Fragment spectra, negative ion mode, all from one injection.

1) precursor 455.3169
57.035	3	C3H5O-
69.035	1	C4H5O-
160.842	1
243.066	1	C14H11O4-
395.294	1	C27H39O2- (loss of C2H4O2)
411.327	4	C28H43O2- (loss of CO2)
412.332	1
455.317	100	precursor
Annotation?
The ion is C29H43O4-. Energy setting: 27.5.

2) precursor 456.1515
121.030	100	C7H5O2-
148.041	54	C8H6NO2-
456.151	23	precursor
Which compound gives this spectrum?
C20H26NO11-; most likely C20H27NO11 as [M-H]-. No structure assigned. Energy setting: 27.5.

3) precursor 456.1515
121.030	100	C7H5O2-
122.033	3
148.041	56	C8H6NO2-
456.151	25	precursor
What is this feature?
C20H26NO11-; most likely C20H27NO11 as [M-H]-. No structure assigned. Energy setting: 27.5.

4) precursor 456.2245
59.014	24	C2H3O2-
61.988	8
71.014	6	C3H3O2-
73.029	7	C3H5O2-
87.045	8	C4H7O2-
101.024	12	C4H5O3-
135.045	9	C8H7O2-
137.097	18	C9H13O-
155.108	100	C9H15O2-
169.124	4	C10H17O2-
199.098	94	C10H15O4-
213.113	4	C11H17O4-
241.108	21	C12H17O5-
271.118	4	C13H19O6-
301.130	19	C14H21O7-
361.149	6	C16H25O9- (loss of C6H9N)
Which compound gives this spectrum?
The ion is C22H34NO9-. Energy setting: 27.5.

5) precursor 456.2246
59.014	17	C2H3O2-
61.988	4
71.014	5	C3H3O2-
73.030	8	C3H5O2-
87.045	7	C4H7O2-
101.024	9	C4H5O3-
135.045	5	C8H7O2-
137.097	18	C9H13O-
155.108	100	C9H15O2-
169.123	3
199.098	99	C10H15O4-
213.113	5	C11H17O4-
241.109	20	C12H17O5-
271.118	4
301.130	17	C14H21O7-
361.151	3
What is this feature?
The ion is C22H34NO9-. Energy setting: 27.5.

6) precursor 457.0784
59.014	29	C2H3O2-
71.014	11	C3H3O2-
87.009	18	C3H3O3-
89.025	8	C3H5O3-
109.030	8	C6H5O2-
112.988	23	C4HO4-
119.050	53	C8H7O-
133.029	13	C8H5O2-
135.045	49	C8H7O2-
149.009	39	C4H5O6-
161.024	23	C9H5O3-
163.040	100	C9H7O3-
179.035	29	C9H7O4-
219.030	12	C11H7O5-
281.066	10
285.041	9	C15H9O6-
293.030	15	C13H9O8-
295.047	27	C13H11O8-
What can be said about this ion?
The ion is C22H17O11-. Likely class: Cinnamic acids and derivatives. Energy setting: 27.5.

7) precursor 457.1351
57.035	36	C3H5O-
59.014	8	C2H3O2-
72.993	8	C2HO3-
91.019	5
93.035	6	C6H5O-
99.045	22	C5H7O2-
101.025	7	C4H5O3-
121.030	10	C7H5O2-
125.025	11	C6H5O3-
137.025	8	C7H5O3-
149.061	4
151.040	100	C8H7O3-
152.044	4
What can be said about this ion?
C20H25O12-; most likely C20H26O12 as [M-H]-. No structure assigned. Energy setting: 27.5.

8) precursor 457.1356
59.014	14	C2H3O2-
71.014	5	C3H3O2-
85.030	4
96.960	4
99.045	13	C5H7O2-
105.020	6	C3H5O4-
135.045	3
137.061	9	C8H9O2-
150.069	6
164.084	100	C10H12O2-•
165.092	37	C10H13O2-
179.035	4
179.072	7	C10H11O3-
Best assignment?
C20H25O12-; most likely C20H26O12 as [M-H]-. No structure assigned. Energy setting: 27.5.

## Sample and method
Species named by the depositors: Clematis chinensis
Mass spectrometer: Q Exactive
Study: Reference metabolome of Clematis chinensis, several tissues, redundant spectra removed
